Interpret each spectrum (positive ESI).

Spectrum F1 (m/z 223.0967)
121.1012 5 C9H13+
131.0856 13 C10H11+
133.1013 7 C10H13+
149.0963 23 C10H13O+
159.0807 14 C11H11O+
177.0912 100 C11H13O2+
195.1014 5 C11H15O3+
205.0862 18 C12H13O3+
223.0967 21 C12H15O4+ precursor
Which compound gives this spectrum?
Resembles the [M+H]+ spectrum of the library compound (CC(C(=O)O)=C1CCC2(C)CCC(=O)C(C)C2C1=O, m/z 265.1434); the precursor differs by -C3H6. So [M+H]+ of C12H14O4. Treat the relationship as a lead only. Elutes at 5.8 min.

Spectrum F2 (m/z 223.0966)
121.1012 5 C9H13+
131.0855 13 C10H11+
133.1011 9 C10H13+
149.0962 24 C10H13O+
159.0806 14 C11H11O+
177.0911 100 C11H13O2+
205.0860 21 C12H13O3+
223.0966 21 C12H15O4+ precursor
What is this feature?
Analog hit: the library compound | CC(C(=O)O)=C1CCC2(C)CCC(=O)C(C)C2C1=O | [M+H]+ | delta -42.0470 | -C3H6. Likely C12H14O4, observed as [M+H]+. The scaffold is a hypothesis. Elutes at 5.9 min.

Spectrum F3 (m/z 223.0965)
121.1012 5 C9H13+
131.0855 13 C10H11+
133.1011 8 C10H13+
149.0600 4 C9H9O2+
149.0962 25 C10H13O+
159.0806 14 C11H11O+
177.0910 100 C11H13O2+
195.1012 4 C11H15O3+
205.0860 20 C12H13O3+
223.0966 23 C12H15O4+ precursor
Identity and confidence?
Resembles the [M+H]+ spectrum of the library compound (CC(C(=O)O)=C1CCC2(C)CCC(=O)C(C)C2C1=O, m/z 265.1434); the precursor differs by -C3H6. So [M+H]+ of C12H14O4. The scaffold is a hypothesis. Elutes at 6.0 min.

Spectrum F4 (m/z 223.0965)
121.1012 5 C9H13+
131.0855 14 C10H11+
133.1011 9 C10H13+
149.0961 25 C10H13O+
159.0806 13 C11H11O+
177.0910 100 C11H13O2+
195.1017 5 C11H15O3+
205.0859 19 C12H13O3+
223.0965 19 C12H15O4+ precursor
Best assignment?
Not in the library, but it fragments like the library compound (CC(C(=O)O)=C1CCC2(C)CCC(=O)C(C)C2C1=O) offset by -42.0470 = -C3H6. Formula C12H14O4, [M+H]+. Treat the relationship as a lead only. Elutes at 6.1 min.

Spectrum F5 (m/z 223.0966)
121.1011 6 C9H13+
131.0855 13 C10H11+
133.1012 8 C10H13+
149.0961 26 C10H13O+
159.0806 13 C11H11O+
177.0910 100 C11H13O2+
195.1016 4 C11H15O3+
205.0859 20 C12H13O3+
223.0966 22 C12H15O4+ precursor
What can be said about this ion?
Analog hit: a known compound | CC(C(=O)O)=C1CCC2(C)CCC(=O)C(C)C2C1=O | [M+H]+ | delta -42.0470 | -C3H6. Likely C12H14O4, observed as [M+H]+. Treat the relationship as a lead only. Elutes at 6.2 min.

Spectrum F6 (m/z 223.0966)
105.0700 5 C8H9+
121.1012 5 C9H13+
131.0855 13 C10H11+
133.1012 8 C10H13+
149.0962 25 C10H13O+
159.0806 15 C11H11O+
177.0910 100 C11H13O2+
195.1012 4 C11H15O3+
205.0860 19 C12H13O3+
223.0966 21 C12H15O4+ precursor
Annotation?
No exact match. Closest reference: a known compound, CC(C(=O)O)=C1CCC2(C)CCC(=O)C(C)C2C1=O ([M+H]+ 265.1434), shifted by -42.0470 (-C3H6). Formula C12H14O4, [M+H]+. Treat the relationship as a lead only. Elutes at 6.3 min.

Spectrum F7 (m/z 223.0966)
121.1012 5 C9H13+
131.0856 14 C10H11+
133.1012 8 C10H13+
149.0961 23 C10H13O+
159.0805 12 C11H11O+
177.0910 100 C11H13O2+
195.1017 5 C11H15O3+
205.0859 21 C12H13O3+
223.0966 23 C12H15O4+ precursor
Which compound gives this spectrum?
C12H15O4+; most likely C12H14O4 as [M+H]+. No structure assigned. (p = 0.86). Elutes at 6.3 min.

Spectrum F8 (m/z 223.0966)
121.1011 6 C9H13+
131.0855 12 C10H11+
133.1012 8 C10H13+
149.0962 23 C10H13O+
159.0805 13 C11H11O+
177.0910 100 C11H13O2+
195.1015 5 C11H15O3+
205.0859 20 C12H13O3+
223.0966 20 C12H15O4+ precursor
What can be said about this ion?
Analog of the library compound (CC(C(=O)O)=C1CCC2(C)CCC(=O)C(C)C2C1=O); mass difference -42.0470, -C3H6. That gives C12H14O4 ([M+H]+). The formula is firmer than the structure. Elutes at 6.4 min.

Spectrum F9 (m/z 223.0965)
121.1013 6 C9H13+
131.0855 14 C10H11+
133.1011 8 C10H13+
149.0962 24 C10H13O+
159.0805 13 C11H11O+
177.0910 100 C11H13O2+
195.1018 4 C11H15O3+
205.0860 19 C12H13O3+
223.0966 21 C12H15O4+ precursor
What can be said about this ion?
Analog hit: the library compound | CC(C(=O)O)=C1CCC2(C)CCC(=O)C(C)C2C1=O | [M+H]+ | delta -42.0470 | -C3H6. So [M+H]+ of C12H14O4. The scaffold is a hypothesis. Elutes at 6.5 min.

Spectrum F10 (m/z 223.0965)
121.1012 6 C9H13+
131.0856 15 C10H11+
133.1012 8 C10H13+
149.0962 23 C10H13O+
159.0806 13 C11H11O+
177.0911 100 C11H13O2+
195.1016 5 C11H15O3+
205.0860 22 C12H13O3+
223.0966 22 C12H15O4+ precursor
What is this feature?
Level 3: related to the [M+H]+ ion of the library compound, CC(C(=O)O)=C1CCC2(C)CCC(=O)C(C)C2C1=O, with -C3H6 (-42.0470 Da). Ion C12H15O4+, neutral C12H14O4. The formula is firmer than the structure. Elutes at 6.6 min.

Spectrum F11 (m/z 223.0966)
121.1010 5 C9H13+
131.0855 11 C10H11+
133.1011 8 C10H13+
149.0962 25 C10H13O+
159.0806 13 C11H11O+
177.0911 100 C11H13O2+
195.1014 5 C11H15O3+
205.0860 20 C12H13O3+
223.0967 20 C12H15O4+ precursor
Annotation?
Level 3: related to the [M+H]+ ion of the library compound, CC(C(=O)O)=C1CCC2(C)CCC(=O)C(C)C2C1=O, with -C3H6 (-42.0470 Da). Likely C12H14O4, observed as [M+H]+. The formula is firmer than the structure. Elutes at 6.7 min.

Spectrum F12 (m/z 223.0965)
121.1012 5 C9H13+
131.0856 14 C10H11+
133.1010 8 C10H13+
149.0962 25 C10H13O+
159.0806 13 C11H11O+
177.0910 100 C11H13O2+
195.1015 5 C11H15O3+
205.0860 20 C12H13O3+
223.0966 19 C12H15O4+ precursor
What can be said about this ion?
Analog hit: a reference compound | CC(C(=O)O)=C1CCC2(C)CCC(=O)C(C)C2C1=O | [M+H]+ | delta -42.0470 | -C3H6. So [M+H]+ of C12H14O4. The link is tentative. Elutes at 6.8 min.

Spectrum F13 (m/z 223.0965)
121.1012 5 C9H13+
131.0855 13 C10H11+
133.1011 7 C10H13+
149.0962 25 C10H13O+
159.0806 12 C11H11O+
177.0910 100 C11H13O2+
195.1016 5 C11H15O3+
205.0859 20 C12H13O3+
223.0965 20 C12H15O4+ precursor
Which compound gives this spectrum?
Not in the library, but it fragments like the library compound (CC(C(=O)O)=C1CCC2(C)CCC(=O)C(C)C2C1=O) offset by -42.0470 = -C3H6. Ion C12H15O4+, neutral C12H14O4. Treat the relationship as a lead only. Elutes at 6.9 min.

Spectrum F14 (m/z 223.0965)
121.1012 6 C9H13+
131.0855 15 C10H11+
133.1011 8 C10H13+
149.0600 4 C9H9O2+
149.0961 28 C10H13O+
159.0805 14 C11H11O+
177.0910 100 C11H13O2+
195.1014 5 C11H15O3+
205.0859 21 C12H13O3+
223.0967 21 C12H15O4+ precursor
Which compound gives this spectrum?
Level 3: related to the [M+H]+ ion of a known compound, CC(C(=O)O)=C1CCC2(C)CCC(=O)C(C)C2C1=O, with -C3H6 (-42.0470 Da). Formula C12H14O4, [M+H]+. The link is tentative. Elutes at 7.0 min.

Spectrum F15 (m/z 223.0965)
121.1011 5 C9H13+
131.0856 13 C10H11+
133.1010 7 C10H13+
149.0962 27 C10H13O+
159.0805 12 C11H11O+
161.0959 4 C11H13O+
177.0910 100 C11H13O2+
195.1017 5 C11H15O3+
205.0859 21 C12H13O3+
223.0966 24 C12H15O4+ precursor
Best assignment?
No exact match. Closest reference: a known compound, CC(C(=O)O)=C1CCC2(C)CCC(=O)C(C)C2C1=O ([M+H]+ 265.1434), shifted by -42.0470 (-C3H6). Formula C12H14O4, [M+H]+. The link is tentative. Elutes at 7.0 min.

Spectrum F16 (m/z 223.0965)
121.1010 6 C9H13+
131.0855 14 C10H11+
133.1010 8 C10H13+
149.0961 29 C10H13O+
159.0805 14 C11H11O+
177.0910 100 C11H13O2+
195.1018 5 C11H15O3+
205.0859 20 C12H13O3+
223.0966 19 C12H15O4+ precursor
Identity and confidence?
Level 3: related to the [M+H]+ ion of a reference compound, CC(C(=O)O)=C1CCC2(C)CCC(=O)C(C)C2C1=O, with -C3H6 (-42.0470 Da). So [M+H]+ of C12H14O4. The formula is firmer than the structure. Elutes at 7.1 min.

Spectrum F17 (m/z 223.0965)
121.1009 5 C9H13+
131.0855 14 C10H11+
133.1011 8 C10H13+
149.0962 26 C10H13O+
159.0805 14 C11H11O+
177.0910 100 C11H13O2+
195.1014 5 C11H15O3+
205.0860 22 C12H13O3+
223.0965 22 C12H15O4+ precursor
Best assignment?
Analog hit: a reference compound | CC(C(=O)O)=C1CCC2(C)CCC(=O)C(C)C2C1=O | [M+H]+ | delta -42.0470 | -C3H6. So [M+H]+ of C12H14O4. The link is tentative. Elutes at 7.2 min.

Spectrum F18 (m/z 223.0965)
121.1010 6 C9H13+
131.0856 13 C10H11+
133.1010 8 C10H13+
149.0962 26 C10H13O+
159.0805 14 C11H11O+
177.0910 100 C11H13O2+
195.1016 5 C11H15O3+
205.0862 21 C12H13O3+
223.0966 19 C12H15O4+ precursor
What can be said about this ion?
Level 3: related to the [M+H]+ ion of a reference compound, CC(C(=O)O)=C1CCC2(C)CCC(=O)C(C)C2C1=O, with -C3H6 (-42.0470 Da). That gives C12H14O4 ([M+H]+). The formula is firmer than the structure. Elutes at 7.3 min.

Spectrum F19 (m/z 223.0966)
121.1011 5 C9H13+
131.0856 14 C10H11+
133.1012 9 C10H13+
149.0596 4 C9H9O2+
149.0962 29 C10H13O+
159.0805 15 C11H11O+
177.0911 100 C11H13O2+
195.1021 5 C11H15O3+
205.0860 22 C12H13O3+
223.0966 22 C12H15O4+ precursor
What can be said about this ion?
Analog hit: a known compound | CC(C(=O)O)=C1CCC2(C)CCC(=O)C(C)C2C1=O | [M+H]+ | delta -42.0470 | -C3H6. Likely C12H14O4, observed as [M+H]+. The link is tentative. Elutes at 7.4 min.

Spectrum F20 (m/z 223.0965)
121.1011 5 C9H13+
131.0855 15 C10H11+
133.1011 7 C10H13+
149.0595 5 C9H9O2+
149.0962 27 C10H13O+
159.0805 15 C11H11O+
177.0910 100 C11H13O2+
195.1015 5 C11H15O3+
205.0860 21 C12H13O3+
223.0965 20 C12H15O4+ precursor
What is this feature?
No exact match. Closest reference: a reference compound, CC(C(=O)O)=C1CCC2(C)CCC(=O)C(C)C2C1=O ([M+H]+ 265.1434), shifted by -42.0470 (-C3H6). So [M+H]+ of C12H14O4. The link is tentative. Elutes at 7.5 min.

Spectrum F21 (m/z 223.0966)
105.0699 4 C8H9+
121.1010 5 C9H13+
131.0855 14 C10H11+
133.1012 7 C10H13+
149.0962 26 C10H13O+
159.0806 14 C11H11O+
177.0910 100 C11H13O2+
195.1016 5 C11H15O3+
205.0859 19 C12H13O3+
223.0966 20 C12H15O4+ precursor
Identity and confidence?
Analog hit: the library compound | CC(C(=O)O)=C1CCC2(C)CCC(=O)C(C)C2C1=O | [M+H]+ | delta -42.0470 | -C3H6. Ion C12H15O4+, neutral C12H14O4. The formula is firmer than the structure. Elutes at 7.6 min.

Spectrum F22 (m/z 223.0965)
121.1012 5 C9H13+
131.0855 14 C10H11+
133.1012 8 C10H13+
149.0961 24 C10H13O+
159.0805 14 C11H11O+
177.0910 100 C11H13O2+
195.1013 6 C11H15O3+
205.0859 18 C12H13O3+
223.0965 21 C12H15O4+ precursor
Annotation?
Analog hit: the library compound | CC(C(=O)O)=C1CCC2(C)CCC(=O)C(C)C2C1=O | [M+H]+ | delta -42.0470 | -C3H6. Likely C12H14O4, observed as [M+H]+. The scaffold is a hypothesis. Elutes at 7.7 min.

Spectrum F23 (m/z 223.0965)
121.1012 6 C9H13+
131.0855 13 C10H11+
133.1011 7 C10H13+
149.0600 5 C9H9O2+
149.0962 28 C10H13O+
159.0805 14 C11H11O+
177.0910 100 C11H13O2+
195.1016 6 C11H15O3+
205.0860 22 C12H13O3+
223.0965 22 C12H15O4+ precursor
What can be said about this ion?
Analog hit: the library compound | CC(C(=O)O)=C1CCC2(C)CCC(=O)C(C)C2C1=O | [M+H]+ | delta -42.0470 | -C3H6. Likely C12H14O4, observed as [M+H]+. The formula is firmer than the structure. Elutes at 7.8 min.

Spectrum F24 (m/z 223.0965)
121.1012 5 C9H13+
131.0856 14 C10H11+
133.1012 7 C10H13+
149.0238 5
149.0962 26 C10H13O+
159.0805 13 C11H11O+
177.0910 100 C11H13O2+
195.1018 5 C11H15O3+
205.0860 20 C12H13O3+
223.0966 21 C12H15O4+ precursor
Annotation?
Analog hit: a known compound | CC(C(=O)O)=C1CCC2(C)CCC(=O)C(C)C2C1=O | [M+H]+ | delta -42.0470 | -C3H6. Likely C12H14O4, observed as [M+H]+. Treat the relationship as a lead only. Elutes at 7.8 min.

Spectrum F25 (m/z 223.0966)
121.1012 6 C9H13+
131.0855 12 C10H11+
133.1011 7 C10H13+
149.0234 10
149.0962 27 C10H13O+
159.0805 13 C11H11O+
177.0910 100 C11H13O2+
195.1011 5 C11H15O3+
205.0858 20 C12H13O3+
223.0966 19 C12H15O4+ precursor
Identity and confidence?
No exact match. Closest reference: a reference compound, CC(C(=O)O)=C1CCC2(C)CCC(=O)C(C)C2C1=O ([M+H]+ 265.1434), shifted by -42.0470 (-C3H6). So [M+H]+ of C12H14O4. The scaffold is a hypothesis. Elutes at 7.9 min.

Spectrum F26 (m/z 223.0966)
93.0700 4 C7H9+
121.1013 7 C9H13+
131.0855 13 C10H11+
133.1013 9 C10H13+
149.0962 31 C10H13O+
159.0804 15 C11H11O+
177.0910 100 C11H13O2+
195.1017 7 C11H15O3+
205.0860 22 C12H13O3+
223.0966 23 C12H15O4+ precursor
Which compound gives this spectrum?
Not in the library, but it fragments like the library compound (CC(C(=O)O)=C1CCC2(C)CCC(=O)C(C)C2C1=O) offset by -42.0470 = -C3H6. So [M+H]+ of C12H14O4. The link is tentative. Elutes at 8.0 min.

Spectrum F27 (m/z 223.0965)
121.1012 7 C9H13+
131.0856 14 C10H11+
133.1012 8 C10H13+
149.0601 4 C9H9O2+
149.0962 28 C10H13O+
159.0805 15 C11H11O+
177.0910 100 C11H13O2+
195.1011 6 C11H15O3+
205.0860 23 C12H13O3+
223.0967 22 C12H15O4+ precursor
What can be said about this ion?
Level 3: related to the [M+H]+ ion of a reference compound, CC(C(=O)O)=C1CCC2(C)CCC(=O)C(C)C2C1=O, with -C3H6 (-42.0470 Da). So [M+H]+ of C12H14O4. The scaffold is a hypothesis. Elutes at 8.1 min.

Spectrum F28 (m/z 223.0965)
121.1012 7 C9H13+
131.0855 14 C10H11+
133.1011 9 C10H13+
149.0598 4 C9H9O2+
149.0961 28 C10H13O+
159.0805 15 C11H11O+
177.0910 100 C11H13O2+
195.1015 5 C11H15O3+
205.0860 20 C12H13O3+
223.0964 20 C12H15O4+ precursor
What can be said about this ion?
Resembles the [M+H]+ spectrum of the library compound (CC(C(=O)O)=C1CCC2(C)CCC(=O)C(C)C2C1=O, m/z 265.1434); the precursor differs by -C3H6. Likely C12H14O4, observed as [M+H]+. The scaffold is a hypothesis. Elutes at 8.2 min.

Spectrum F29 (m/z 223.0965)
121.1013 7 C9H13+
131.0856 14 C10H11+
133.1011 7 C10H13+
149.0962 29 C10H13O+
159.0805 14 C11H11O+
177.0910 100 C11H13O2+
195.1016 6 C11H15O3+
205.0859 21 C12H13O3+
223.0965 20 C12H15O4+ precursor
What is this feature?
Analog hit: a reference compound | CC(C(=O)O)=C1CCC2(C)CCC(=O)C(C)C2C1=O | [M+H]+ | delta -42.0470 | -C3H6. Formula C12H14O4, [M+H]+. The link is tentative. Elutes at 8.3 min.

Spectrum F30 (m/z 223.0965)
121.1012 7 C9H13+
131.0856 13 C10H11+
133.1012 8 C10H13+
149.0961 30 C10H13O+
159.0804 15 C11H11O+
177.0910 100 C11H13O2+
195.1016 6 C11H15O3+
205.0858 20 C12H13O3+
223.0966 19 C12H15O4+ precursor
Identity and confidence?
Level 3: related to the [M+H]+ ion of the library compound, CC(C(=O)O)=C1CCC2(C)CCC(=O)C(C)C2C1=O, with -C3H6 (-42.0470 Da). That gives C12H14O4 ([M+H]+). The formula is firmer than the structure. Elutes at 8.4 min.

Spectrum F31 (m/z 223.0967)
93.0699 4 C7H9+
121.1011 7 C9H13+
131.0857 12 C10H11+
133.1012 7 C10H13+
149.0963 28 C10H13O+
159.0807 15 C11H11O+
177.0912 100 C11H13O2+
195.1020 5 C11H15O3+
205.0862 22 C12H13O3+
223.0967 21 C12H15O4+ precursor
Best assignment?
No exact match. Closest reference: a known compound, CC(C(=O)O)=C1CCC2(C)CCC(=O)C(C)C2C1=O ([M+H]+ 265.1434), shifted by -42.0470 (-C3H6). Formula C12H14O4, [M+H]+. The scaffold is a hypothesis. Elutes at 8.5 min.

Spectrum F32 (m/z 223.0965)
121.1013 7 C9H13+
131.0856 14 C10H11+
133.1015 9 C10H13+
149.0963 31 C10H13O+
159.0806 13 C11H11O+
177.0912 100 C11H13O2+
195.1016 6 C11H15O3+
205.0862 23 C12H13O3+
223.0968 20 C12H15O4+ precursor
Identity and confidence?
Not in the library, but it fragments like a known compound (CC(C(=O)O)=C1CCC2(C)CCC(=O)C(C)C2C1=O) offset by -42.0470 = -C3H6. Formula C12H14O4, [M+H]+. The formula is firmer than the structure. Elutes at 8.6 min.

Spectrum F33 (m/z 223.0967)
121.1012 7 C9H13+
131.0856 14 C10H11+
133.1011 8 C10H13+
149.0963 30 C10H13O+
158.9726 4
159.0806 14 C11H11O+
177.0911 100 C11H13O2+
195.1018 6 C11H15O3+
205.0862 20 C12H13O3+
223.0968 22 C12H15O4+ precursor
Best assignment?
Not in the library, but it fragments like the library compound (CC(C(=O)O)=C1CCC2(C)CCC(=O)C(C)C2C1=O) offset by -42.0470 = -C3H6. Formula C12H14O4, [M+H]+. Treat the relationship as a lead only. Elutes at 8.7 min.

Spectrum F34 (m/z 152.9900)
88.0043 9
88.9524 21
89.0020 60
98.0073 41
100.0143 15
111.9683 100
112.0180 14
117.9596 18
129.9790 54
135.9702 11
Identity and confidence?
Not annotated. Elutes at 9.3 min.

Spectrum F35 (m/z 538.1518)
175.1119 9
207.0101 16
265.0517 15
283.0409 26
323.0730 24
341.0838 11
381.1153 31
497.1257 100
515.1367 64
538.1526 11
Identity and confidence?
Unassigned. Elutes at 9.8 min.

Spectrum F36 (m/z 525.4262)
171.0141 10
271.1292 10 C12H19N2O5+
439.3167 10 C24H43N2O5+
507.4159 90 C30H55N2O4+
509.3950 13 C29H53N2O5+
525.4265 100 C30H57N2O5+ precursor
Annotation?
Formula only (level 4): C30H56N2O5, [M+H]+. Elutes at 9.8 min.

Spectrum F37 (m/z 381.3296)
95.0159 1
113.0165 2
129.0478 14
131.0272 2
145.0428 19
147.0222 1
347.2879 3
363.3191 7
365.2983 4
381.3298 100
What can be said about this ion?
Unassigned. Elutes at 10.0 min.

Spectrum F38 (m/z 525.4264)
171.0140 11
271.1293 9 C12H19N2O5+
439.3163 9 C24H43N2O5+
507.4160 89 C30H55N2O4+
509.3952 15 C29H53N2O5+
525.4265 100 C30H57N2O5+ precursor
Identity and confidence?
Formula only (level 4): C30H56N2O5, [M+H]+. Elutes at 10.0 min.

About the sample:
Source given for the study: environmental samples
Instrument: Q Exactive
Preparation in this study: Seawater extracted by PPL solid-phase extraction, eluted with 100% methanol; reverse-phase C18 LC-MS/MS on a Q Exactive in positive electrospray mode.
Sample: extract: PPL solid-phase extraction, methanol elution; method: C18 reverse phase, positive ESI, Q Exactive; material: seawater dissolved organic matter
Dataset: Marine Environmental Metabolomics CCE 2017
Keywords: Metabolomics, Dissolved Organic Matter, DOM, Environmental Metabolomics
